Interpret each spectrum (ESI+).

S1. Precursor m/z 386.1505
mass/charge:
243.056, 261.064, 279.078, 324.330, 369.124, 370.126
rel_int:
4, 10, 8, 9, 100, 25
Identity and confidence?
Likely formula C21H21O4P ([M+NH4]+, ion C21H25NO4P+). It comes off at 7.4 min.
Fragment ions: 279.078: C14H16O4P+; 369.124: C21H22O4P+ (loss of NH3)
Ranked candidates for C21H21O4P [M+NH4]+: Tri-m-Tolyl Phosphate, Cc1cccc(OP(=O)(Oc2cccc(C)c2)Oc2cccc(C)c2)c1 0.06; Tris(4-methylphenyl) phosphate, Cc1ccc(OP(=O)(Oc2ccc(C)cc2)Oc2ccc(C)cc2)cc1 0.04; other 0.90

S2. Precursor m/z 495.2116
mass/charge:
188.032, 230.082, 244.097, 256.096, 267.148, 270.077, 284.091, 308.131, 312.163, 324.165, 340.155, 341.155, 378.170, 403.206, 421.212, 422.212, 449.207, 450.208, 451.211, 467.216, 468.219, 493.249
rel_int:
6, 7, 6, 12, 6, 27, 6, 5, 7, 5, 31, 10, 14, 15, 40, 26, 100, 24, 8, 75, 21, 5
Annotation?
The ion is C27H31N2O7+. Class: Carboxylic acids and derivatives. It comes off at 5.2 min.
Fragment ions: 230.082: C13H12NO3+; 244.097: C14H14NO3+; 256.096: C15H14NO3+; 267.148: C17H19N2O+; 270.077: C15H12NO4+; 284.091: C16H14NO4+; 340.155: C20H22NO4+; 378.170: C23H24NO4+; 421.212: C25H29N2O4+ (loss of C2H2O3); 449.207: C26H29N2O5+ (loss of CH2O2); 467.216: C26H31N2O6+ (loss of CO)

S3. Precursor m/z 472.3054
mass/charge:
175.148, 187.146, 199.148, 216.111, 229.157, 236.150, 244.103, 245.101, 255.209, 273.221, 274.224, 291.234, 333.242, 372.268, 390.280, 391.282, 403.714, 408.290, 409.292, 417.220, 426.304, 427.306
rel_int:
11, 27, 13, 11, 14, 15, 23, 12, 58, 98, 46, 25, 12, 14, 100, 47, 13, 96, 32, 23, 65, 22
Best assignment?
The ion is C28H42NO5+. It comes off at 6.2 min.
Fragment ions: 175.148: C13H19+; 199.148: C15H19+; 236.150: C10H22NO5+; 273.221: C19H29O+; 333.242: C21H33O3+; 372.268: C27H34N+; 390.280: C27H36NO+ (loss of CH6O4); 408.290: C27H38NO2+ (loss of CH2O2 + H2O)
Ranked candidates for C28H43NO6 [M+H-H2O]+: Borrelidin, CC1CC(C)CC(C)C(O)C(C#N)=CC=CCC(C2CCCC2C(=O)O)OC(=O)CC(O)C(C)C1 0.30; other 0.70

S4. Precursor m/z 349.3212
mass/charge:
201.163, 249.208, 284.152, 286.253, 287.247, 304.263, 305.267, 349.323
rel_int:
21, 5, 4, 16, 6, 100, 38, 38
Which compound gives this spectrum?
The ion is C22H41N2O+. It comes off at 3.3 min.
Fragment ions: 286.253: C20H32N+ (loss of C2H9NO); 287.247: C19H31N2+ (loss of C3H10O); 304.263: C20H34NO+ (loss of C2H7N); 349.323: C22H41N2O+ (precursor)
Ranked candidates for C22H40N2O [M+H]+: CC1CCC2C13CCC1(C)OC2(C)C(NCCCCCN(C)C)C1C3 0.14; CN(CCN)C1CCC2C3CCC4CC(O)CCC4(C)C3CCC21C 0.04; other 0.82

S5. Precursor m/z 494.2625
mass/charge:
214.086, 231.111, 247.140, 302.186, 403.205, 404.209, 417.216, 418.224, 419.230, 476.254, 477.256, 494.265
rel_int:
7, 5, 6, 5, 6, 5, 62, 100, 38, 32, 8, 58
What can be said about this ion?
Likely formula C28H35N3O5 ([M+H]+, ion C28H36N3O5+). It comes off at 4.5 min.
Fragment ions: 214.086: C13H12NO2+; 302.186: C17H24N3O2+; 417.216: C26H29N2O3+ (loss of C2H7NO2); 418.224: C26H30N2O3+•; 476.254: C28H34N3O4+ (loss of H2O); 494.265: C28H36N3O5+ (precursor)

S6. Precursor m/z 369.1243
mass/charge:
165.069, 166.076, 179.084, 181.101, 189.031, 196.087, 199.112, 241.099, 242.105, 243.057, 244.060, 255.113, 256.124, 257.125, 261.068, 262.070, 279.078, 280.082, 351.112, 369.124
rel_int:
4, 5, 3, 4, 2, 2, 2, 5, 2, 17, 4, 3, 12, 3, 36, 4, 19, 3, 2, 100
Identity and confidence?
The ion is C21H22O4P+. It comes off at 7.4 min.
Fragment ions: 181.101: C14H13+; 189.031: C7H10O4P+; 199.112: C14H15O+; 256.124: C20H16+•; 261.068: C14H14O3P+; 279.078: C14H16O4P+ (loss of C7H6); 369.124: C21H22O4P+ (precursor)

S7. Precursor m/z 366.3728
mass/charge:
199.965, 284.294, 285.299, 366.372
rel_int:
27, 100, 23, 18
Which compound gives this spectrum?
Likely formula C24H47NO ([M+H]+, ion C24H48NO+). It comes off at 9.6 min.
Fragment ions: 284.294: C18H38NO+ (loss of C6H10); 366.372: C24H48NO+ (precursor)
Ranked candidates for C24H47NO [M+H]+: N-cyclohexyloctadecanamide, CCCCCCCCCCCCCCCCCC(=O)NC1CCCCC1 0.47; other 0.53

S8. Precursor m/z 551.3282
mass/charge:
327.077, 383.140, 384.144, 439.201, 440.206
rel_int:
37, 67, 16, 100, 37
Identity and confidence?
Likely formula C34H47O4P ([M+H]+, ion C34H48O4P+). Class: Organic phosphoric acids and derivatives. It comes off at 9.9 min.
Fragment ions: 327.077: C18H16O4P+; 383.140: C22H24O4P+; 439.201: C26H32O4P+
Ranked candidates for C34H47O4P [M+H]+: bis(2,4-ditert-butylphenyl) phenyl phosphate, CC(C)(C)c1ccc(OP(=O)(Oc2ccccc2)Oc2ccc(C(C)(C)C)cc2C(C)(C)C)c(C(C)(C)C)c1 0.21; CC(C)(C)c1ccc(OP(=O)(Oc2ccc(C(C)(C)C)cc2)Oc2ccc(C(C)(C)C)cc2C(C)(C)C)cc1 (in silico) 0.03; other 0.76

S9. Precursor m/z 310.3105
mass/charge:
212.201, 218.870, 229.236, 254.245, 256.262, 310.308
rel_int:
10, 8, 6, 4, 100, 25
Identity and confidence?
The ion is C20H40NO+. It comes off at 9.0 min.
Fragment ions: 212.201: C13H26NO+ (loss of C7H14); 256.262: C16H34NO+ (loss of C4H6); 310.308: C20H40NO+ (precursor)

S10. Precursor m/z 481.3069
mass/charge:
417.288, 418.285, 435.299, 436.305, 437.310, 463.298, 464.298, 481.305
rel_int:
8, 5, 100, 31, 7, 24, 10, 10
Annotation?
Not annotated. It comes off at 5.7 min.

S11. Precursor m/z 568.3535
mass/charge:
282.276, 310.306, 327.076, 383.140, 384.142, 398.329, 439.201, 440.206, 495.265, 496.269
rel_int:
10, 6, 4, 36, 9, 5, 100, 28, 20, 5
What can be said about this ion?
Likely formula C34H47O4P ([M+NH4]+, ion C34H51NO4P+). Class: Organic phosphoric acids and derivatives. It comes off at 9.9 min.
Fragment ions: 383.140: C22H24O4P+; 439.201: C26H32O4P+; 495.265: C30H40O4P+ (loss of C4H11N)
Ranked candidates for C34H47O4P [M+NH4]+: bis(2,4-ditert-butylphenyl) phenyl phosphate, CC(C)(C)c1ccc(OP(=O)(Oc2ccccc2)Oc2ccc(C(C)(C)C)cc2C(C)(C)C)c(C(C)(C)C)c1 0.10; other 0.90

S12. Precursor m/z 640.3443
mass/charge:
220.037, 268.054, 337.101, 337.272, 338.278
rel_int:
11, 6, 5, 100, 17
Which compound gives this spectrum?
The ion is C29H55NO12P+. Class: Glycerophospholipids. It comes off at 6.0 min.
Fragment ions: 220.037: C7H11NO5P+; 337.272: C21H37O3+

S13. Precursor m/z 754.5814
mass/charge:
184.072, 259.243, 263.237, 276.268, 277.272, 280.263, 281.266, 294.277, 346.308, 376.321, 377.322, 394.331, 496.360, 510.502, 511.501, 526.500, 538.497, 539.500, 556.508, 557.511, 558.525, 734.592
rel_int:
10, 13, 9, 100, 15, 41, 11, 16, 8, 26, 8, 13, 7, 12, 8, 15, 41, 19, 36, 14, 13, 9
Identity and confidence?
Likely formula C43H79NO9 ([M+H]+, ion C43H80NO9+). It comes off at 10.0 min.
Fragment ions: 259.243: C19H31+; 263.237: C18H31O+; 276.268: C19H34N+; 280.263: C18H34NO+; 376.321: C24H42NO2+; 394.331: C24H44NO3+; 510.502: C36H64N+; 526.500: C36H64NO+; 556.508: C37H66NO2+; 558.525: C37H68NO2+

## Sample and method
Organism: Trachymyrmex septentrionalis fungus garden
MS platform: maXis
Extract: dichloromethane/methanol
Method: C18 reversed phase, ESI, maXis Q-TOF
Material: fungus garden
Data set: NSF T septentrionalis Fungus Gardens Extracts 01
